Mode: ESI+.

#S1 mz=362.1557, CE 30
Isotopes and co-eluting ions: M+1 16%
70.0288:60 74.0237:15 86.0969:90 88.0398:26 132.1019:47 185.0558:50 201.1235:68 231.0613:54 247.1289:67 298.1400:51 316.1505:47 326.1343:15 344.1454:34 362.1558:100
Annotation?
C14H24N3O8+; most likely C14H23N3O8 as [M+H]+. No structure assigned. Elutes at 288 s.
Candidates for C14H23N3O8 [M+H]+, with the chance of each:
  Asp-Asp-Ile, CCC(C)C(NC(=O)C(CC(=O)O)NC(=O)C(N)CC(=O)O)C(=O)O 12%
  Asp-Asp-Leu, CC(C)CC(NC(=O)C(CC(=O)O)NC(=O)C(N)CC(=O)O)C(=O)O 11%
  none of these 77%
Peak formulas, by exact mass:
  362.1558: C14H24N3O8+ precursor
  344.1454: C14H22N3O7+
  326.1343: C14H20N3O6+
  316.1505: C13H22N3O6+
  298.1400: C13H20N3O5+
  247.1289: C10H19N2O5+
  231.0613: C8H11N2O6+
  201.1235: C9H17N2O3+
  185.0558: C7H9N2O4+
  132.1019: C6H14NO2+
  88.0398: C3H6NO2+
  86.0969: C5H12N+
  74.0237: C2H4NO2+
  70.0288: C3H4NO+

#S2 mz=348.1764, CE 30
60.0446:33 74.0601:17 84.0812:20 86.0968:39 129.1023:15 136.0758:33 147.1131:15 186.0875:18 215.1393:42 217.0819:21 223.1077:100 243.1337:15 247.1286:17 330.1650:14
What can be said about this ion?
C14H26N3O7+; most likely C14H25N3O7 as [M+H]+. No structure assigned. Elutes at 289 s.
Peak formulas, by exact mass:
  247.1286: C10H19N2O5+
  243.1337: C11H19N2O4+
  223.1077: C11H15N2O3+
  217.0819: C8H13N2O5+
  215.1393: C10H19N2O3+
  186.0875: C7H12N3O3+
  147.1131: C6H15N2O2+
  136.0758: C8H10NO+
  129.1023: C6H13N2O+
  86.0968: C5H12N+
  84.0812: C5H10N+
  74.0601: C3H8NO+
  60.0446: C2H6NO+

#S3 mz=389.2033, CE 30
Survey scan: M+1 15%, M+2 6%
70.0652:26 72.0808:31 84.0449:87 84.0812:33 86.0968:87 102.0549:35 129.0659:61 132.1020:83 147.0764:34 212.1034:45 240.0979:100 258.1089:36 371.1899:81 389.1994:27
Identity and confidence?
C16H29N4O7+; most likely C16H28N4O7 as [M+H]+. No structure assigned. Elutes at 289 s.
Candidates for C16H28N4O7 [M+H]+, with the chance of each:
  Gln-Glu-Ile, CCC(C)C(NC(=O)C(CCC(=O)O)NC(=O)C(N)CCC(N)=O)C(=O)O 6%
  Glu-Gln-Ile, CCC(C)C(NC(=O)C(CCC(N)=O)NC(=O)C(N)CCC(=O)O)C(=O)O 4%
  none of these 90%
Peak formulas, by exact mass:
  389.1994: C16H29N4O7+ precursor
  258.1089: C10H16N3O5+
  240.0979: C10H14N3O4+
  212.1034: C9H14N3O3+
  147.0764: C5H11N2O3+
  132.1020: C6H14NO2+
  129.0659: C5H9N2O2+
  102.0549: C4H8NO2+
  86.0968: C5H12N+
  84.0812: C5H10N+
  84.0449: C4H6NO+
  72.0808: C4H10N+
  70.0652: C4H8N+

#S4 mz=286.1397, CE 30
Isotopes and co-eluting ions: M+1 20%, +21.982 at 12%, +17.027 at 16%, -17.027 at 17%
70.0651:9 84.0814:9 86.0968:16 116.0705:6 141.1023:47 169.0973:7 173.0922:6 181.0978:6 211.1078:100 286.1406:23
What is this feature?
Composition C12H20N3O5+; not identified further. Likely class: Carboxylic acids and derivatives. Elutes at 289 s.
Peak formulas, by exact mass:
  286.1406: C12H20N3O5+ precursor
  211.1078: C10H15N2O3+
  181.0978: C9H13N2O2+
  173.0922: C7H13N2O3+
  169.0973: C8H13N2O2+
  141.1023: C7H13N2O+
  116.0705: C5H10NO2+
  86.0968: C5H12N+
  84.0814: C5H10N+
  70.0651: C4H8N+

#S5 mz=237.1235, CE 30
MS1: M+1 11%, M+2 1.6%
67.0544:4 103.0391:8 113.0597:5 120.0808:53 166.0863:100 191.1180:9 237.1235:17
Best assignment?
C12H17N2O3+; most likely C12H16N2O3 as [M+H]+. No structure assigned. Likely class: Carboxylic acids and derivatives. Elutes at 290 s.
Candidates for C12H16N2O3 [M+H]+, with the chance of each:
  Ala-phe, CC(N)C(=O)NC(Cc1ccccc1)C(=O)O 30%
  none of these 70%
Peak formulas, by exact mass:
  237.1235: C12H17N2O3+ precursor
  191.1180: C11H15N2O+
  166.0863: C9H12NO2+
  120.0808: C8H10N+
  113.0597: C6H9O2+
  103.0391: C4H7O3+
  67.0544: C5H7+

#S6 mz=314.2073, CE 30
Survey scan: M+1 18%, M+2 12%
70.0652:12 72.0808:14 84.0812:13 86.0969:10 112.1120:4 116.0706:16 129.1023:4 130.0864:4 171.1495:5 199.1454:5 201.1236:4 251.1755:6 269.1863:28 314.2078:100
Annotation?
Composition C15H28N3O4+; not identified further. Another ion of the same compound would help confirm this. Elutes at 291 s.
Peak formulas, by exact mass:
  314.2078: C15H28N3O4+ precursor
  269.1863: C14H25N2O3+
  251.1755: C14H23N2O2+
  201.1236: C9H17N2O3+
  171.1495: C9H19N2O+
  130.0864: C6H12NO2+
  129.1023: C6H13N2O+
  116.0706: C5H10NO2+
  112.1120: C7H14N+
  86.0969: C5H12N+
  84.0812: C5H10N+
  72.0808: C4H10N+
  70.0652: C4H8N+

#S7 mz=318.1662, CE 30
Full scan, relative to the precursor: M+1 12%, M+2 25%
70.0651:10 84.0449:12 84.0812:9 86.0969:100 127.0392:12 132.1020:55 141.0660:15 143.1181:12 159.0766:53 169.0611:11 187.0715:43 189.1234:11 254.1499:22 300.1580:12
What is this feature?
Composition C13H24N3O6+; not identified further. Likely class: Carboxylic acids and derivatives. Elutes at 292 s.
Peak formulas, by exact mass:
  254.1499: C12H20N3O3+
  189.1234: C8H17N2O3+
  187.0715: C7H11N2O4+
  169.0611: C7H9N2O3+
  159.0766: C6H11N2O3+
  143.1181: C7H15N2O+
  141.0660: C6H9N2O2+
  132.1020: C6H14NO2+
  127.0392: C6H7O3+
  86.0969: C5H12N+
  84.0812: C5H10N+
  84.0449: C4H6NO+
  70.0651: C4H8N+

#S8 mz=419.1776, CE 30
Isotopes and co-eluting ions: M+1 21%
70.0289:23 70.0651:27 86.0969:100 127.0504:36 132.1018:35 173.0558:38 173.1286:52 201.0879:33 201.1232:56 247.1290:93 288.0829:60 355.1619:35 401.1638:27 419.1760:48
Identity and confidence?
C16H27N4O9+; most likely C16H26N4O9 as [M+H]+. No structure assigned. Elutes at 292 s.
Peak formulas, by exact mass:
  419.1760: C16H27N4O9+ precursor
  355.1619: C15H23N4O6+
  288.0829: C10H14N3O7+
  247.1290: C10H19N2O5+
  201.1232: C9H17N2O3+
  201.0879: C8H13N2O4+
  173.1286: C8H17N2O2+
  173.0558: C6H9N2O4+
  132.1018: C6H14NO2+
  127.0504: C5H7N2O2+
  86.0969: C5H12N+
  70.0651: C4H8N+
  70.0289: C3H4NO+

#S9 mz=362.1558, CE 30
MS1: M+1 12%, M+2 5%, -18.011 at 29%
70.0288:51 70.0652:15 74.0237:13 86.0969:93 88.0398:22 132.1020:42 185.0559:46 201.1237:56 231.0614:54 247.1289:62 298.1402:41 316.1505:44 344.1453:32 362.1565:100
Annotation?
C14H24N3O8+; most likely C14H23N3O8 as [M+H]+. No structure assigned. Elutes at 293 s.
Candidates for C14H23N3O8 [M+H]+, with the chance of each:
  Asp-Asp-Ile, CCC(C)C(NC(=O)C(CC(=O)O)NC(=O)C(N)CC(=O)O)C(=O)O 12%
  Asp-Asp-Leu, CC(C)CC(NC(=O)C(CC(=O)O)NC(=O)C(N)CC(=O)O)C(=O)O 11%
  none of these 77%
Peak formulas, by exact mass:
  362.1565: C14H24N3O8+ precursor
  344.1453: C14H22N3O7+
  316.1505: C13H22N3O6+
  298.1402: C13H20N3O5+
  247.1289: C10H19N2O5+
  231.0614: C8H11N2O6+
  201.1237: C9H17N2O3+
  185.0559: C7H9N2O4+
  132.1020: C6H14NO2+
  88.0398: C3H6NO2+
  86.0969: C5H12N+
  74.0237: C2H4NO2+
  70.0652: C4H8N+
  70.0288: C3H4NO+

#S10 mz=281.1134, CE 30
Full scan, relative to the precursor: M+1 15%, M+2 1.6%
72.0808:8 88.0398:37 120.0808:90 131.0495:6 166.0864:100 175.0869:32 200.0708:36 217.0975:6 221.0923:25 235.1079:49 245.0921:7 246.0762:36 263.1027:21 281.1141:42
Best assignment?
[M+H]+ of Asp-Phe (C13H16N2O5); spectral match. c1ccccc1CC(NC(=O)C(N)CC(=O)O)C(=O)O. Elutes at 294 s.
Peak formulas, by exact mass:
  281.1141: C13H17N2O5+ precursor
  263.1027: C13H15N2O4+
  246.0762: C13H12NO4+
  245.0921: C13H13N2O3+
  235.1079: C12H15N2O3+
  221.0923: C11H13N2O3+ (piece *C(N)C(=O)NC(Cc1ccccc1)C(=O)O)
  217.0975: C12H13N2O2+
  200.0708: C12H10NO2+
  175.0869: C10H11N2O+
  166.0864: C9H12NO2+ (piece *NC(Cc1ccccc1)C(=O)O)
  131.0495: C9H7O+
  120.0808: C8H10N+ phenylalanine immonium
  88.0398: C3H6NO2+

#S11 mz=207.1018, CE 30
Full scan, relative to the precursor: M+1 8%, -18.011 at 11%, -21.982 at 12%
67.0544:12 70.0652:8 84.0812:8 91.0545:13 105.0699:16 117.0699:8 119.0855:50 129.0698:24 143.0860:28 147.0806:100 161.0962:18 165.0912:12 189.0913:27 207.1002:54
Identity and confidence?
Level 3: related to the [M+H]+ ion of 2-Methyl-3-methoxy-4-phenylbutyric acid, COC(Cc1ccccc1)C(C)C(=O)O, with -H2 (-2.0157 Da). Ion C12H15O3+, neutral C12H14O3. Treat the relationship as a lead only. Elutes at 295 s.
Peak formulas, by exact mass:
  207.1002: C12H15O3+ precursor
  189.0913: C12H13O2+
  165.0912: C10H13O2+
  161.0962: C11H13O+
  147.0806: C10H11O+
  143.0860: C11H11+
  129.0698: C10H9+
  119.0855: C9H11+
  117.0699: C9H9+
  105.0699: C8H9+
  91.0545: C7H7+
  67.0544: C5H7+

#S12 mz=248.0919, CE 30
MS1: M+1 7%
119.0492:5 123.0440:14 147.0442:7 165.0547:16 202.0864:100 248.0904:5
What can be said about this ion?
C13H14NO4+; most likely C13H13NO4 as [M+H]+. No structure assigned. Likely class: Carboxylic acids and derivatives. Elutes at 295 s.
Candidates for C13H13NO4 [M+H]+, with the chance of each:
  2-(but-2-ynoylamino)-3-(4-hydroxyphenyl)propanoic acid, CC#CC(=O)NC(Cc1ccc(O)cc1)C(=O)O 30%
  none of these 70%
Peak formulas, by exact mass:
  248.0904: C13H14NO4+ precursor
  202.0864: C12H12NO2+
  165.0547: C9H9O3+
  147.0442: C9H7O2+
  123.0440: C7H7O2+
  119.0492: C8H7O+

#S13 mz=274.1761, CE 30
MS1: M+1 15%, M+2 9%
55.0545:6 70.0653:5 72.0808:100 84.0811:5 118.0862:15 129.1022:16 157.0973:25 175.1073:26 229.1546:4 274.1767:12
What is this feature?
C12H24N3O4+; most likely C12H23N3O4 as [M+H]+. No structure assigned. Elutes at 295 s.
Candidates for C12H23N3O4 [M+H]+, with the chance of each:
  Val-Gly-Val, CC(C)C(N)C(=O)NCC(=O)NC(C(=O)O)C(C)C 50%
  none of these 50%
Peak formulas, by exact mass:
  274.1767: C12H24N3O4+ precursor
  229.1546: C11H21N2O3+
  175.1073: C7H15N2O3+
  157.0973: C7H13N2O2+
  129.1022: C6H13N2O+
  118.0862: C5H12NO2+
  84.0811: C5H10N+
  72.0808: C4H10N+
  70.0653: C4H8N+
  55.0545: C4H7+

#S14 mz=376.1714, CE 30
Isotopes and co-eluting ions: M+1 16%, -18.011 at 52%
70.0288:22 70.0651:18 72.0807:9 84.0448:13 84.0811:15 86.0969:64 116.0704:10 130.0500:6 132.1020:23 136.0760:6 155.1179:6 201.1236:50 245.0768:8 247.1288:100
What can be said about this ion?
C15H26N3O8+; most likely C15H25N3O8 as [M+H]+. No structure assigned. Elutes at 297 s.
Peak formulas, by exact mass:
  247.1288: C10H19N2O5+
  245.0768: C9H13N2O6+
  201.1236: C9H17N2O3+
  155.1179: C8H15N2O+
  136.0760: C8H10NO+
  132.1020: C6H14NO2+
  130.0500: C5H8NO3+
  116.0704: C5H10NO2+
  86.0969: C5H12N+
  84.0811: C5H10N+
  84.0448: C4H6NO+
  72.0807: C4H10N+
  70.0651: C4H8N+
  70.0288: C3H4NO+

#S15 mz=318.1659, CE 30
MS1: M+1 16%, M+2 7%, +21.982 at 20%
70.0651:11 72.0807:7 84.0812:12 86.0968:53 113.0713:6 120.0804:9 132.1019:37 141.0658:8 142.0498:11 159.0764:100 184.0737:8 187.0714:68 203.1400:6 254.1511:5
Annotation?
C13H24N3O6+; most likely C13H23N3O6 as [M+H]+. No structure assigned. Elutes at 298 s.
Candidates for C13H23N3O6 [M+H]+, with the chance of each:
  Asp-Ala-Leu, CC(C)CC(NC(=O)C(C)NC(=O)C(N)CC(=O)O)C(=O)O 18%
  Asp-Ala-Ile, CCC(C)C(NC(=O)C(C)NC(=O)C(N)CC(=O)O)C(=O)O 11%
  none of these 71%
Peak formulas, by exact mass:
  254.1511: C12H20N3O3+
  203.1400: C9H19N2O3+
  187.0714: C7H11N2O4+
  159.0764: C6H11N2O3+
  142.0498: C6H8NO3+
  141.0658: C6H9N2O2+
  132.1019: C6H14NO2+
  120.0804: C8H10N+
  113.0713: C5H9N2O+
  86.0968: C5H12N+
  84.0812: C5H10N+
  72.0807: C4H10N+
  70.0651: C4H8N+

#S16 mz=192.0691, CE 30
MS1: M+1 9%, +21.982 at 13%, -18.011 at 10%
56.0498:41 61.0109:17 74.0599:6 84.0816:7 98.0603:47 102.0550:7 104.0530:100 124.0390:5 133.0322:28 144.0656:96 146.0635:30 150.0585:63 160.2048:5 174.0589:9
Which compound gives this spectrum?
Neutral formula C7H13NO3S ([M+H]+); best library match N-acetyl-dl-methionine, SMILES CSCCC(N=C(C)O)C(=O)O. Could also be CCCC(=O)NC(CS)C(=O)O. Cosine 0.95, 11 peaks. Elutes at 298 s.
Peak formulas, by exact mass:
  174.0589: C7H12NO2S+
  150.0585: C5H12NO2S+
  146.0635: C6H12NOS+
  144.0656: C6H10NO3+
  133.0322: C5H9O2S+
  104.0530: C4H10NS+
  102.0550: C4H8NO2+
  98.0603: C5H8NO+
  74.0599: C3H8NO+
  61.0109: C2H5S+
  56.0498: C3H6N+

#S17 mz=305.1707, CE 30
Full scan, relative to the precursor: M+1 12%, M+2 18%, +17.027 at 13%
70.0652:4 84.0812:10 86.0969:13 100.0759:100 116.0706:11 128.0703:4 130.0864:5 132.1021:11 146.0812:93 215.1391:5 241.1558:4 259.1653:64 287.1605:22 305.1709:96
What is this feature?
C13H25N2O6+; most likely C13H24N2O6 as [M+H]+. No structure assigned. Likely class: Carboxylic acids and derivatives. Elutes at 299 s.
Candidates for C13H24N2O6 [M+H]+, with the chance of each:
  CCC(C)C(NC(=O)C(NC(C)C(=O)O)C(C)O)C(=O)O (in silico) 5%
  CCC(C)C(NC(=O)C(C)NC(C(=O)O)C(C)O)C(=O)O (in silico) 5%
  none of these 90%
Peak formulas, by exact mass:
  305.1709: C13H25N2O6+ precursor
  287.1605: C13H23N2O5+
  259.1653: C12H23N2O4+
  241.1558: C12H21N2O3+
  215.1391: C10H19N2O3+
  146.0812: C6H12NO3+
  132.1021: C6H14NO2+
  130.0864: C6H12NO2+
  128.0703: C6H10NO2+
  116.0706: C5H10NO2+
  100.0759: C5H10NO+
  86.0969: C5H12N+
  84.0812: C5H10N+
  70.0652: C4H8N+

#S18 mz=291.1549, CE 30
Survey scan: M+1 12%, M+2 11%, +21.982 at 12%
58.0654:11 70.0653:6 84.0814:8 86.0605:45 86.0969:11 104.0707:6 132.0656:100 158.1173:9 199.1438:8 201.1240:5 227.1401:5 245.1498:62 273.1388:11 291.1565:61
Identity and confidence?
C12H23N2O6+; most likely C12H22N2O6 as [M+H]+. No structure assigned. Elutes at 299 s.
Peak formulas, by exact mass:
  291.1565: C12H23N2O6+ precursor
  245.1498: C11H21N2O4+
  227.1401: C11H19N2O3+
  201.1240: C9H17N2O3+
  199.1438: C10H19N2O2+
  158.1173: C8H16NO2+
  132.0656: C5H10NO3+
  104.0707: C4H10NO2+
  86.0969: C5H12N+
  86.0605: C4H8NO+
  84.0814: C5H10N+
  70.0653: C4H8N+
  58.0654: C3H8N+

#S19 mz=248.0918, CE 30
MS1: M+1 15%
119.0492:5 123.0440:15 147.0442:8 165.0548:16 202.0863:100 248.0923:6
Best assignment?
C13H14NO4+; most likely C13H13NO4 as [M+H]+. No structure assigned. Likely class: Carboxylic acids and derivatives. Elutes at 299 s.
Candidates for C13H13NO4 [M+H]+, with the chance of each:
  2-(but-2-ynoylamino)-3-(4-hydroxyphenyl)propanoic acid, CC#CC(=O)NC(Cc1ccc(O)cc1)C(=O)O 30%
  none of these 70%
Peak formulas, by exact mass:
  248.0923: C13H14NO4+ precursor
  202.0863: C12H12NO2+
  165.0548: C9H9O3+
  147.0442: C9H7O2+
  123.0440: C7H7O2+
  119.0492: C8H7O+

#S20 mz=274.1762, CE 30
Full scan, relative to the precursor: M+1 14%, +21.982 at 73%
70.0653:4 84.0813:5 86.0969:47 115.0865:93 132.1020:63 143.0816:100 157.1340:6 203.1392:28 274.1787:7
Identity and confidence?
C12H24N3O4+; most likely C12H23N3O4 as [M+H]+. No structure assigned. Elutes at 300 s.
Candidates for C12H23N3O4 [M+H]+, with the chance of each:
  Ala-Ala-Leu, CC(C)CC(NC(=O)C(C)NC(=O)C(C)N)C(=O)O 19%
  Ala-Ala-Ile, CCC(C)C(NC(=O)C(C)NC(=O)C(C)N)C(=O)O 14%
  none of these 67%
Peak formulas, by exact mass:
  274.1787: C12H24N3O4+ precursor
  203.1392: C9H19N2O3+
  157.1340: C8H17N2O+
  143.0816: C6H11N2O2+
  132.1020: C6H14NO2+
  115.0865: C5H11N2O+
  86.0969: C5H12N+
  84.0813: C5H10N+
  70.0653: C4H8N+

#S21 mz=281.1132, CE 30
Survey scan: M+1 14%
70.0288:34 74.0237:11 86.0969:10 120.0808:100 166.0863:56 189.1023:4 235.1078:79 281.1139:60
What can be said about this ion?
Composition C13H17N2O5+; not identified further. Elutes at 300 s.
Peak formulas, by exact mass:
  281.1139: C13H17N2O5+ precursor
  235.1078: C12H15N2O3+
  189.1023: C11H13N2O+
  166.0863: C9H12NO2+
  120.0808: C8H10N+
  86.0969: C5H12N+
  74.0237: C2H4NO2+
  70.0288: C3H4NO+

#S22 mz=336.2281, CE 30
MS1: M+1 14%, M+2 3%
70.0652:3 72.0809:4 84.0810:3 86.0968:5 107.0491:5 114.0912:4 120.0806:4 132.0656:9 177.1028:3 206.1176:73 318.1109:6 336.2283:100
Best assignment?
C18H30N3O3+; most likely C18H29N3O3 as [M+H]+. No structure assigned. Elutes at 301 s.
Peak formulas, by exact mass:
  336.2283: C18H30N3O3+ precursor
  206.1176: C12H16NO2+
  177.1028: C10H13N2O+
  132.0656: C5H10NO3+
  120.0806: C8H10N+
  114.0912: C6H12NO+
  107.0491: C7H7O+
  86.0968: C5H12N+
  84.0810: C5H10N+
  72.0809: C4H10N+
  70.0652: C4H8N+

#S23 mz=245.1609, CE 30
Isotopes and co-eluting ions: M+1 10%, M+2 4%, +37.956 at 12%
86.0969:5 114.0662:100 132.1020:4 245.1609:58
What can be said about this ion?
C10H21N4O3+; most likely C10H20N4O3 as [M+H]+. No structure assigned. Elutes at 301 s.
Candidates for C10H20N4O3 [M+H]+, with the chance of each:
  CCC(C)C(NC(=O)CN(C)C(=N)N)C(=O)O 11%
  CC(C)CC(NC(=O)CN(C)C(=N)N)C(=O)O 10%
  none of these 79%
Peak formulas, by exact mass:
  245.1609: C10H21N4O3+ precursor
  132.1020: C6H14NO2+
  114.0662: C4H8N3O+
  86.0969: C5H12N+

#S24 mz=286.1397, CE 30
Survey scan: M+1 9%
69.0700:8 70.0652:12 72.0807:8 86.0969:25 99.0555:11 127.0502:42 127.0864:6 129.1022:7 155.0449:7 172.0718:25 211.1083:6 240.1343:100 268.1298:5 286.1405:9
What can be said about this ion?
Ion formula probably C12H20N3O5+. Elutes at 302 s.
Peak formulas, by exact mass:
  286.1405: C12H20N3O5+ precursor
  268.1298: C12H18N3O4+
  240.1343: C11H18N3O3+
  211.1083: C10H15N2O3+
  172.0718: C6H10N3O3+
  155.0449: C6H7N2O3+
  129.1022: C6H13N2O+
  127.0864: C6H11N2O+
  127.0502: C5H7N2O2+
  99.0555: C4H7N2O+
  86.0969: C5H12N+
  72.0807: C4H10N+
  70.0652: C4H8N+
  69.0700: C5H9+

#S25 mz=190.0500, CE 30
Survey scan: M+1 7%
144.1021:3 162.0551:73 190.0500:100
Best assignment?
Composition C10H8NO3+; not identified further. Elutes at 305 s.
Peak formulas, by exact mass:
  190.0500: C10H8NO3+ precursor
  162.0551: C9H8NO2+

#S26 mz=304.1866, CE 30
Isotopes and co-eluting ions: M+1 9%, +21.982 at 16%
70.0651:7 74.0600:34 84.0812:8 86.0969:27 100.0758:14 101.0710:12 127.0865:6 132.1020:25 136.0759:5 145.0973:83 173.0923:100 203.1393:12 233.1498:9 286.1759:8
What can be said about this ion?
C13H26N3O5+; most likely C13H25N3O5 as [M+H]+. No structure assigned. Likely class: Polypeptides. Elutes at 306 s.
Candidates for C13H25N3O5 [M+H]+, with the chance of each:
  Ala-Thr-Leu, CC(C)CC(NC(=O)C(NC(=O)C(C)N)C(C)O)C(=O)O 11%
  Thr-Ala-Leu, CC(C)CC(NC(=O)C(C)NC(=O)C(N)C(C)O)C(=O)O 6%
  Ala-Thr-Ile, CCC(C)C(NC(=O)C(NC(=O)C(C)N)C(C)O)C(=O)O 4%
  none of these 79%
Peak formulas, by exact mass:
  286.1759: C13H24N3O4+
  233.1498: C10H21N2O4+
  203.1393: C9H19N2O3+
  173.0923: C7H13N2O3+
  145.0973: C6H13N2O2+
  136.0759: C8H10NO+
  132.1020: C6H14NO2+
  127.0865: C6H11N2O+
  101.0710: C4H9N2O+
  100.0758: C5H10NO+
  86.0969: C5H12N+
  84.0812: C5H10N+
  74.0600: C3H8NO+
  70.0651: C4H8N+

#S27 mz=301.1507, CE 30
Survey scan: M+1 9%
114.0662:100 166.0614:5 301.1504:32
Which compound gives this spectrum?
C12H21N4O5+; most likely C12H20N4O5 as [M+H]+. No structure assigned. Elutes at 307 s.
Peak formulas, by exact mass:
  301.1504: C12H21N4O5+ precursor
  166.0614: C7H8N3O2+
  114.0662: C4H8N3O+

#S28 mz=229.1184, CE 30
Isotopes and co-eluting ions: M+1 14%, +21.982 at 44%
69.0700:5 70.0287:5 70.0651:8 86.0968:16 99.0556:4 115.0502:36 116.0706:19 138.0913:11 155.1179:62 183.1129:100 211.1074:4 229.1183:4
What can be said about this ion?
C10H17N2O4+; most likely C10H16N2O4 as [M+H]+. No structure assigned. Elutes at 308 s.
Peak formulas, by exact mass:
  229.1183: C10H17N2O4+ precursor
  211.1074: C10H15N2O3+
  183.1129: C9H15N2O2+
  155.1179: C8H15N2O+
  138.0913: C8H12NO+
  116.0706: C5H10NO2+
  115.0502: C4H7N2O2+
  99.0556: C4H7N2O+
  86.0968: C5H12N+
  70.0651: C4H8N+
  70.0287: C3H4NO+
  69.0700: C5H9+

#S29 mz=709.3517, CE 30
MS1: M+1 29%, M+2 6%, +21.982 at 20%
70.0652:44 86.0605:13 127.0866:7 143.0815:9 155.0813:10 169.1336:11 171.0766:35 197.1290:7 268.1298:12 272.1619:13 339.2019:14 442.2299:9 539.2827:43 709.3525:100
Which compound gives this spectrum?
C31H49N8O11+; most likely C31H48N8O11 as [M+H]+. No structure assigned. Likely class: Polypeptides. Elutes at 308 s.
Peak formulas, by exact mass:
  709.3525: C31H49N8O11+ precursor
  539.2827: C24H39N6O8+
  272.1619: C13H18N7+
  197.1290: C10H17N2O2+
  171.0766: C7H11N2O3+
  169.1336: C9H17N2O+
  155.0813: C7H11N2O2+
  143.0815: C6H11N2O2+
  127.0866: C6H11N2O+
  86.0605: C4H8NO+
  70.0652: C4H8N+

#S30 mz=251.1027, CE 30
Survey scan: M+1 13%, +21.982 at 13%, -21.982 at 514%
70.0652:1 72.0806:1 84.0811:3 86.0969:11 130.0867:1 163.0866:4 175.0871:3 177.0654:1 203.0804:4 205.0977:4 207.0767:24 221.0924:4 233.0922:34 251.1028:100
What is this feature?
Composition C12H15N2O4+; not identified further. Elutes at 308 s.
Peak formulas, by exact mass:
  251.1028: C12H15N2O4+ precursor
  233.0922: C12H13N2O3+
  221.0924: C11H13N2O3+
  207.0767: C10H11N2O3+
  205.0977: C11H13N2O2+
  177.0654: C9H9N2O2+
  175.0871: C10H11N2O+
  163.0866: C9H11N2O+
  130.0867: C6H12NO2+
  84.0811: C5H10N+
  72.0806: C4H10N+
  70.0652: C4H8N+

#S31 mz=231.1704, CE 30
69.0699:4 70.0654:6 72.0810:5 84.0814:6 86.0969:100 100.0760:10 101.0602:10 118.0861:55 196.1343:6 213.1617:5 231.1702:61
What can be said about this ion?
C11H23N2O3+; most likely C11H22N2O3 as [M+H]+. No structure assigned. Likely class: Carboxylic acids and derivatives. Elutes at 311 s.
Peak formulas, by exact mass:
  231.1702: C11H23N2O3+ precursor
  196.1343: C11H18NO2+
  118.0861: C5H12NO2+
  101.0602: C5H9O2+
  100.0760: C5H10NO+
  86.0969: C5H12N+
  84.0814: C5H10N+
  72.0810: C4H10N+
  70.0654: C4H8N+
  69.0699: C5H9+

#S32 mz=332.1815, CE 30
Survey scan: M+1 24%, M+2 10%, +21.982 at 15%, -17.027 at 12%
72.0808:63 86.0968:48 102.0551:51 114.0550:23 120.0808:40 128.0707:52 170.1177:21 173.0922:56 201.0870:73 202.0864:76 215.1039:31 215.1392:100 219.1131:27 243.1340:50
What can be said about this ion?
Ion formula probably C14H26N3O6+. Elutes at 311 s.
Candidates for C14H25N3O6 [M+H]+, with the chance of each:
  Ile-Glu-Ala, CCC(C)C(N)C(=O)NC(CCC(=O)O)C(=O)NC(C)C(=O)O 9%
  Ala-Glu-Ile, CCC(C)C(NC(=O)C(CCC(=O)O)NC(=O)C(C)N)C(=O)O 7%
  none of these 84%
Peak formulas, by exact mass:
  243.1340: C11H19N2O4+
  219.1131: C12H15N2O2+
  215.1392: C10H19N2O3+
  202.0864: C12H12NO2+
  201.0870: C8H13N2O4+
  173.0922: C7H13N2O3+
  170.1177: C9H16NO2+
  128.0707: C6H10NO2+
  120.0808: C8H10N+
  114.0550: C5H8NO2+
  102.0551: C4H8NO2+
  86.0968: C5H12N+
  72.0808: C4H10N+

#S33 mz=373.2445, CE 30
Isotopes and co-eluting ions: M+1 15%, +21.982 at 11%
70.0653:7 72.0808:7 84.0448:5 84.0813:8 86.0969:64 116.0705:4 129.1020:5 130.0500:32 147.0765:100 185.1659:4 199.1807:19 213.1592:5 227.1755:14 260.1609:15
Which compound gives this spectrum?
C17H33N4O5+; most likely C17H32N4O5 as [M+H]+. No structure assigned. Elutes at 311 s.
Peak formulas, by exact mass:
  260.1609: C11H22N3O4+
  227.1755: C12H23N2O2+
  213.1592: C11H21N2O2+
  199.1807: C11H23N2O+
  185.1659: C10H21N2O+
  147.0765: C5H11N2O3+
  130.0500: C5H8NO3+
  129.1020: C6H13N2O+
  116.0705: C5H10NO2+
  86.0969: C5H12N+
  84.0813: C5H10N+
  84.0448: C4H6NO+
  72.0808: C4H10N+
  70.0653: C4H8N+

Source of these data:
MS platform: Thermo Q Exactive Orbitrap
Run type: pooled QC
Sample: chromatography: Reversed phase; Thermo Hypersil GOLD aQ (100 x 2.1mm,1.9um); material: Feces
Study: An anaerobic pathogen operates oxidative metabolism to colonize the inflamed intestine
